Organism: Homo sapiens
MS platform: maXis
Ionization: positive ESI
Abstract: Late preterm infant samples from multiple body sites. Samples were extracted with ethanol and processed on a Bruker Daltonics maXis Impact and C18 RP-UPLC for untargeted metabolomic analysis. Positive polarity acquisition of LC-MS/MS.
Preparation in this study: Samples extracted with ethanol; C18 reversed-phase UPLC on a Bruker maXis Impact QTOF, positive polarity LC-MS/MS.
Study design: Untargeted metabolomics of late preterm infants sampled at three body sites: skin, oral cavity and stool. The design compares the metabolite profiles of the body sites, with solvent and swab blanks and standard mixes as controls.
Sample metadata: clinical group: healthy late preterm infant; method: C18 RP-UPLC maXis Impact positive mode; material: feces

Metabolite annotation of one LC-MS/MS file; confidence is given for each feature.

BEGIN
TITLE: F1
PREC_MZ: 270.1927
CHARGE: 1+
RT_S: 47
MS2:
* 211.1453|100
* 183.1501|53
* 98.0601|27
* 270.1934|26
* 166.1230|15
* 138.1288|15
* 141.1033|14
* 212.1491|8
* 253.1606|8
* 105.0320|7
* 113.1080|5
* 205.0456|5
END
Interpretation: Likely formula C12H23N5O2 ([M+H]+, ion C12H24N5O2+). Likely class: Carboxylic acids and derivatives. (p = 0.97).
Structure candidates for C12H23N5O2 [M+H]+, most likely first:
cyclo(L-Leu-Arg), CC(C)CC1NC(=O)C(CCCNC(=N)N)NC1=O: 44%
CCC(C)C1NC(=O)C(CCCNC(=N)N)NC1=O (in silico): 7%
not listed: 49%
Annotated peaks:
m/z 98.0601 C5H8NO+
m/z 113.1080 C6H13N2+
m/z 138.1288 C9H16N+
m/z 141.1033 C7H13N2O+
m/z 166.1230 C10H16NO+
m/z 183.1501 C10H19N2O+
m/z 211.1453 C11H19N2O2+
m/z 270.1934 C12H24N5O2+ (precursor)

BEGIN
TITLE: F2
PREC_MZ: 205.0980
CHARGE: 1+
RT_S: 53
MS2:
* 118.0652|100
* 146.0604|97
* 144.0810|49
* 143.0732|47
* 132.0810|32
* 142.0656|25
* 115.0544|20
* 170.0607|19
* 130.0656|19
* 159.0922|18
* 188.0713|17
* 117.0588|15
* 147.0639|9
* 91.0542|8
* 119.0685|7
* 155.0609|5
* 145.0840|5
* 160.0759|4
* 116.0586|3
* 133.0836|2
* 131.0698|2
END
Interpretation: [M+H]+ of Tryptophan (C11H12N2O2); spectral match. NC(Cc1c[nH]c2ccccc12)C(=O)O.
Annotated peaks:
m/z 91.0542 C7H7+
m/z 115.0544 C9H7+
m/z 118.0652 C8H8N+ (*c1c[nH]c2ccccc12)
m/z 130.0656 C9H8N+ indolylmethyl (quinolinium)
m/z 132.0810 C9H10N+ (*Cc1c[nH]c2ccccc12)
m/z 142.0656 C10H8N+
m/z 144.0810 C10H10N+
m/z 146.0604 C9H8NO+
m/z 159.0922 C10H11N2+ tryptophan immonium
m/z 170.0607 C11H8NO+
m/z 188.0713 C11H10NO2+

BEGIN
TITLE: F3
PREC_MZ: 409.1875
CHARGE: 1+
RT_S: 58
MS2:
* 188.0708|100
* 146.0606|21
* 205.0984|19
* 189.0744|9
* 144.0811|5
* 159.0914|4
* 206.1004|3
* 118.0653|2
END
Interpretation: Ion formula C22H25N4O4+; adduct and structure open. (p = 0.99).
Structure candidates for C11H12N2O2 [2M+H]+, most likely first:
Tryptophan, NC(Cc1c[nH]c2ccccc12)C(=O)O: 30%
not listed: 70%
Annotated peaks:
m/z 144.0811 C10H10N+
m/z 146.0606 C9H8NO+
m/z 159.0914 C10H11N2+
m/z 188.0708 C11H10NO2+
m/z 205.0984 C11H13N2O2+

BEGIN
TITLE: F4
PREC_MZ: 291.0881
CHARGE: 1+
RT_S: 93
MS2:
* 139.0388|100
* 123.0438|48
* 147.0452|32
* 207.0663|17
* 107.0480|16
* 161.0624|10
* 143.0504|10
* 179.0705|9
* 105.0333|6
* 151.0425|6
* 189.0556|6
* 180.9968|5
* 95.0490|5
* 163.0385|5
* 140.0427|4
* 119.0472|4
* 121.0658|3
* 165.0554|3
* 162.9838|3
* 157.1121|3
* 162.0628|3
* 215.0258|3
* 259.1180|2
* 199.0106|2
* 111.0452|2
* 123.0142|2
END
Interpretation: C15H14O6, seen as [M+H]+. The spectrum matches epicatechin, Oc1cc(O)c2c(c1)OC(c1ccc(O)c(O)c1)C(O)C2 (MSI level 2). Could also be 3`,4,4`,5,7-Pentahydroxyflavan (Oc1cc(O)c2c(c1)OC(c1ccc(O)c(O)c1)CC2O).
Annotated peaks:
m/z 95.0490 C6H7O+
m/z 123.0438 C7H7O2+
m/z 139.0388 C7H7O3+
m/z 143.0504 C10H7O+
m/z 147.0452 C9H7O2+
m/z 163.0385 C9H7O3+
m/z 165.0554 C9H9O3+
m/z 179.0705 C10H11O3+
m/z 189.0556 C11H9O3+
m/z 207.0663 C11H11O4+

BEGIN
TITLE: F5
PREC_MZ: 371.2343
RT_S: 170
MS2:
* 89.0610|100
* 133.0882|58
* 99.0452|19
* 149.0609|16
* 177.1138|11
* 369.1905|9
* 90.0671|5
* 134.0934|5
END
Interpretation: Unknown.

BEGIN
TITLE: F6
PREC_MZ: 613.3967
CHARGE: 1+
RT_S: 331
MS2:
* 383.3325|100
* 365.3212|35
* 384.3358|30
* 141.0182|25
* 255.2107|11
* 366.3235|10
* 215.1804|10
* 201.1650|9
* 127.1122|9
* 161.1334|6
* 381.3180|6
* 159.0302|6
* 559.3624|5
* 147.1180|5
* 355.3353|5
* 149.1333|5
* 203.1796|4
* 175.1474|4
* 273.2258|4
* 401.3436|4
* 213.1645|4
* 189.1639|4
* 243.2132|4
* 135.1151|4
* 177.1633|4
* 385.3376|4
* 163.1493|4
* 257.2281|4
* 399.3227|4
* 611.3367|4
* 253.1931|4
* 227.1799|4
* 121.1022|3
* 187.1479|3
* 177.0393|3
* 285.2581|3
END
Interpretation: Likely formula C33H56O10 ([M+H]+, ion C33H57O10+). (p = 0.96).
Annotated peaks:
m/z 127.1122 C8H15O+
m/z 141.0182 C6H5O4+
m/z 147.1180 C11H15+
m/z 149.1333 C11H17+
m/z 159.0302 C6H7O5+
m/z 161.1334 C12H17+
m/z 175.1474 C13H19+
m/z 189.1639 C14H21+
m/z 201.1650 C15H21+
m/z 203.1796 C15H23+
m/z 213.1645 C16H21+
m/z 215.1804 C16H23+
m/z 243.2132 C18H27+
m/z 255.2107 C19H27+
m/z 355.3353 C26H43+
m/z 383.3325 C27H43O+
m/z 401.3436 C27H45O2+
m/z 559.3624 C33H51O7+

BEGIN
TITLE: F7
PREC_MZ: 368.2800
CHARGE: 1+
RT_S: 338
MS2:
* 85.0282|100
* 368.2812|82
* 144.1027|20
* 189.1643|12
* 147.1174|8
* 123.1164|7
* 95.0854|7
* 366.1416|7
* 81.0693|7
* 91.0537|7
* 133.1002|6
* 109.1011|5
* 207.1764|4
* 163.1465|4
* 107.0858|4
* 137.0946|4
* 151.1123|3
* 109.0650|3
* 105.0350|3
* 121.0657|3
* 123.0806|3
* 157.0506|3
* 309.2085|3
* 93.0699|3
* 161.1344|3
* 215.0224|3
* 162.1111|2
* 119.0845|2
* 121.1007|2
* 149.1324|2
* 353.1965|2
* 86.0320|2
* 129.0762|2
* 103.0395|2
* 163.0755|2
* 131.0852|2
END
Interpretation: Level 3: CAR 14:2 | C21H37NO4 | [M+H]+.
Annotated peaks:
m/z 81.0693 C6H9+
m/z 85.0282 C4H5O2+
m/z 91.0537 C7H7+
m/z 95.0854 C7H11+
m/z 107.0858 C8H11+
m/z 109.1011 C8H13+
m/z 123.1164 C9H15+
m/z 144.1027 C7H14NO2+
m/z 147.1174 C11H15+
m/z 189.1643 C14H21+
m/z 207.1764 C14H23O+
m/z 368.2812 C21H38NO4+ (precursor)

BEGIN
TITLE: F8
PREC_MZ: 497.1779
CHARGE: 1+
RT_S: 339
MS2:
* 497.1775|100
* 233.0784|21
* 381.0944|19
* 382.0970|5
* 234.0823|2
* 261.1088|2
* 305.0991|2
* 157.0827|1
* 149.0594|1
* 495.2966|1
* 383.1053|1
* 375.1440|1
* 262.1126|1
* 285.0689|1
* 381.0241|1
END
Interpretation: Likely formula C25H30O9 ([M+Na]+, ion C25H30NaO9+). Likely class: Benzene and substituted derivatives. (p = 0.92).
Annotated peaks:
m/z 149.0594 C9H9O2+
m/z 233.0784 C11H14NaO4+
m/z 261.1088 C13H18NaO4+
m/z 305.0991 C14H18NaO6+
m/z 381.0944 C19H18NaO7+
m/z 497.1775 C25H30NaO9+ (precursor)

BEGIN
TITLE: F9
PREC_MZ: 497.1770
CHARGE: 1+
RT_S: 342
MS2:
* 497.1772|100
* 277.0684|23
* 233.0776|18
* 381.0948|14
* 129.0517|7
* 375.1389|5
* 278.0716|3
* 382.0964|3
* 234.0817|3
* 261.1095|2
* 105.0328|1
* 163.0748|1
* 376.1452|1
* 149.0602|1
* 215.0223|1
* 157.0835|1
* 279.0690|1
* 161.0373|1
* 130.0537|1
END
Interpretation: Likely formula C25H30O9 ([M+Na]+, ion C25H30NaO9+). (p = 0.90).
Annotated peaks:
m/z 129.0517 C4H10NaO3+
m/z 149.0602 C9H9O2+
m/z 233.0776 C11H14NaO4+
m/z 261.1095 C13H18NaO4+
m/z 277.0684 C12H14NaO6+
m/z 381.0948 C19H18NaO7+
m/z 497.1772 C25H30NaO9+ (precursor)

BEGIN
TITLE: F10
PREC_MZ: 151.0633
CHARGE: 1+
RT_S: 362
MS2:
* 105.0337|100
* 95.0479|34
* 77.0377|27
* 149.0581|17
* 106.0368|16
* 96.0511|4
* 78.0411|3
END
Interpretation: Likely formula C6H6N4O ([M+H]+, ion C6H7N4O+). (p = 0.91)

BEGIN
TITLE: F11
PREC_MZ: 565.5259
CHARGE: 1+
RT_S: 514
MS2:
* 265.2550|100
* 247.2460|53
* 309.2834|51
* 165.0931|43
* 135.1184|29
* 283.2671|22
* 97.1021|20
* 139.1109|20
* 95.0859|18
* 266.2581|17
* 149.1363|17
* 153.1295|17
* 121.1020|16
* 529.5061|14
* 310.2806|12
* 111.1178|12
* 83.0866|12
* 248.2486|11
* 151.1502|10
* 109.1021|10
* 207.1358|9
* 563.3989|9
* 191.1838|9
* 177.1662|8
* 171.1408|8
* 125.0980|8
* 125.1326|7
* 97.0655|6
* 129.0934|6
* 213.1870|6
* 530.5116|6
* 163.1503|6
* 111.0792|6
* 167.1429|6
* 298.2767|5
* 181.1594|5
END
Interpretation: Ion formula C36H69O4+; adduct and structure open. Likely class: Fatty Acyls. (p = 1.00).
Annotated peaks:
m/z 83.0866 C6H11+
m/z 95.0859 C7H11+
m/z 97.0655 C6H9O+
m/z 97.1021 C7H13+
m/z 109.1021 C8H13+
m/z 111.1178 C8H15+
m/z 121.1020 C9H13+
m/z 125.0980 C8H13O+
m/z 125.1326 C9H17+
m/z 135.1184 C10H15+
m/z 151.1502 C11H19+
m/z 163.1503 C12H19+
m/z 165.0931 C10H13O2+
m/z 167.1429 C11H19O+
m/z 181.1594 C12H21O+
m/z 213.1870 C13H25O2+
m/z 265.2550 C18H33O+

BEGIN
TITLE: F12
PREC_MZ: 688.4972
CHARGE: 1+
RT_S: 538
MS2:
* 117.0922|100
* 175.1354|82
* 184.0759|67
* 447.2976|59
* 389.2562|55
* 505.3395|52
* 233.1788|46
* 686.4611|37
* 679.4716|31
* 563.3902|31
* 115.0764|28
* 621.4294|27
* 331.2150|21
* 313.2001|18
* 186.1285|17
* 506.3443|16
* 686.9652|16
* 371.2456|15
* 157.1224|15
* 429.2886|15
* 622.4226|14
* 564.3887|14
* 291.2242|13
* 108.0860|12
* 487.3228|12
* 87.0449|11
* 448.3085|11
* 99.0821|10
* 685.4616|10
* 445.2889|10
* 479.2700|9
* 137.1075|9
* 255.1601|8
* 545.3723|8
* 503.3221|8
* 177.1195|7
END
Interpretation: Level 4: C37H71NO8P+.
Annotated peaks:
m/z 87.0449 C4H7O2+
m/z 99.0821 C6H11O+
m/z 115.0764 C6H11O2+
m/z 117.0922 C6H13O2+
m/z 157.1224 C9H17O2+
m/z 184.0759 C12H10NO+
m/z 186.1285 C13H16N+
m/z 255.1601 C14H23O4+
m/z 313.2001 C17H29O5+
m/z 487.3228 C26H48O6P+
m/z 621.4294 C36H62O6P+
m/z 622.4226 C35H61NO6P+

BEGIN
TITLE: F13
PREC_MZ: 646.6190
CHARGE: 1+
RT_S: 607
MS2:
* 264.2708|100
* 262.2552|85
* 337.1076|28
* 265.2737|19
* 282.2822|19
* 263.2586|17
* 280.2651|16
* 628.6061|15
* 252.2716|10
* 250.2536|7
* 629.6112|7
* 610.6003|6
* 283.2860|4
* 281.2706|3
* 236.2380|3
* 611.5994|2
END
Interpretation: [M+H]+ of Cer 42:3;O2, C42H79NO3 (rule-based lipid annotation). Only the total of carbons and double bonds is known.
Annotated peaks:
m/z 250.2536 C17H32N+
m/z 252.2716 C17H34N+
m/z 262.2552 C18H32N+
m/z 264.2708 C18H34N+
m/z 280.2651 C18H34NO+
m/z 282.2822 C18H36NO+
m/z 628.6061 C42H78NO2+

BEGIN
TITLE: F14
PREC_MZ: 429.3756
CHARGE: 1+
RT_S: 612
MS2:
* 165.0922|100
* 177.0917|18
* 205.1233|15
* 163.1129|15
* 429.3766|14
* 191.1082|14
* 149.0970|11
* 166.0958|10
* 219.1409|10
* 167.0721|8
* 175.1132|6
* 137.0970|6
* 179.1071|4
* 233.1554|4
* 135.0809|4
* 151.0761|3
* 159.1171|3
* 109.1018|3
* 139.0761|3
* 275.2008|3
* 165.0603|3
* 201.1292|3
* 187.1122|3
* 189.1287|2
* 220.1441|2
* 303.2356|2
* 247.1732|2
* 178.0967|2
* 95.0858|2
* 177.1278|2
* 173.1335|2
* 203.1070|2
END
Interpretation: Ion formula C29H49O2+; adduct and structure open. (p = 0.99).
Annotated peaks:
m/z 137.0970 C9H13O+
m/z 149.0970 C10H13O+
m/z 163.1129 C11H15O+
m/z 165.0922 C10H13O2+
m/z 175.1132 C12H15O+
m/z 177.0917 C11H13O2+
m/z 179.1071 C11H15O2+
m/z 191.1082 C12H15O2+
m/z 205.1233 C13H17O2+
m/z 219.1409 C14H19O2+
m/z 233.1554 C15H21O2+
m/z 429.3766 C29H49O2+ (precursor)

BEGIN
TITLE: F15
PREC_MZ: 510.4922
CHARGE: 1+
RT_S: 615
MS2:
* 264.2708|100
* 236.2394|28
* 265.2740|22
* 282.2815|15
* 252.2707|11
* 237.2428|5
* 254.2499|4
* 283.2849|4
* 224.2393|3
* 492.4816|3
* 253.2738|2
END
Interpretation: Head-group and chain ions give ceramide: Cer 18:1;O2/14:0, C32H63NO3, [M+H]+.
Annotated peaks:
m/z 236.2394 C16H30N+
m/z 252.2707 C17H34N+
m/z 254.2499 C16H32NO+
m/z 264.2708 C18H34N+
m/z 282.2815 C18H36NO+

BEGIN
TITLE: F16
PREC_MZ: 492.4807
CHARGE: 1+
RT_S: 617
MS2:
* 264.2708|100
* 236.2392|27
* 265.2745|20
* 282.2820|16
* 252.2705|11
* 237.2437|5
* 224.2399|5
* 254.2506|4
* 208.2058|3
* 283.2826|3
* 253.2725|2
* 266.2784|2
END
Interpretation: Head-group and chain ions give ceramide: Cer 18:1;O2/14:0, C32H63NO3, [M+H-H2O]+.
Annotated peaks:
m/z 224.2399 C15H30N+
m/z 236.2392 C16H30N+
m/z 252.2705 C17H34N+
m/z 264.2708 C18H34N+
m/z 282.2820 C18H36NO+

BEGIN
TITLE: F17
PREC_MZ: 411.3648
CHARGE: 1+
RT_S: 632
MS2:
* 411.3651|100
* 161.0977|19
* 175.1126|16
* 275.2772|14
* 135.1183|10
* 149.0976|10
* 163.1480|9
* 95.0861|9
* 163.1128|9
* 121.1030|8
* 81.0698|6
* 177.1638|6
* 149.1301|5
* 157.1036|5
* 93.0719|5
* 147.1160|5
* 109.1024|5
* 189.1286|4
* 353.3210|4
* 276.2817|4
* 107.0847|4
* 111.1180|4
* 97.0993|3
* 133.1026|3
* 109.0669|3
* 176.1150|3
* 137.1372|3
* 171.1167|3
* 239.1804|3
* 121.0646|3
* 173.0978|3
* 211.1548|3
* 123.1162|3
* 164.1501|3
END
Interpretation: Ion formula C29H47O+; adduct and structure open. Likely class: Steroids and steroid derivatives. (p = 1.00).
Structure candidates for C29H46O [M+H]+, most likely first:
Stigmasta-4,6-dien-3-one, CCC(CCC(C)C1CCC2C3C=CC4=CC(=O)CCC4(C)C3CCC12C)C(C)C: 36%
Stigmasta-3,5-dien-7-one, CCC(CCC(C)C1CCC2C3C(=O)C=C4C=CCCC4(C)C3CCC12C)C(C)C: 6%
not listed: 58%
Annotated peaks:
m/z 81.0698 C6H9+
m/z 95.0861 C7H11+
m/z 107.0847 C8H11+
m/z 109.1024 C8H13+
m/z 111.1180 C8H15+
m/z 121.0646 C8H9O+
m/z 121.1030 C9H13+
m/z 123.1162 C9H15+
m/z 133.1026 C10H13+
m/z 135.1183 C10H15+
m/z 149.0976 C10H13O+
m/z 161.0977 C11H13O+
m/z 163.1128 C11H15O+
m/z 163.1480 C12H19+
m/z 171.1167 C13H15+
m/z 173.0978 C12H13O+
m/z 175.1126 C12H15O+
m/z 177.1638 C13H21+
m/z 189.1286 C13H17O+
m/z 239.1804 C18H23+
m/z 353.3210 C26H41+
m/z 411.3651 C29H47O+ (precursor)

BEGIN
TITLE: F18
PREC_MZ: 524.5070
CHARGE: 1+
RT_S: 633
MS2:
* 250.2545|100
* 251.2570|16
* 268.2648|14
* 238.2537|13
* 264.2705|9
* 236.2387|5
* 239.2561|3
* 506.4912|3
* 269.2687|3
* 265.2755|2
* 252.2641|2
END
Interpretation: Likely formula C33H65NO3 ([M+H]+, ion C33H66NO3+). (p = 1.00).
Annotated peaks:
m/z 236.2387 C16H30N+
m/z 238.2537 C16H32N+
m/z 250.2545 C17H32N+
m/z 264.2705 C18H34N+
m/z 268.2648 C17H34NO+
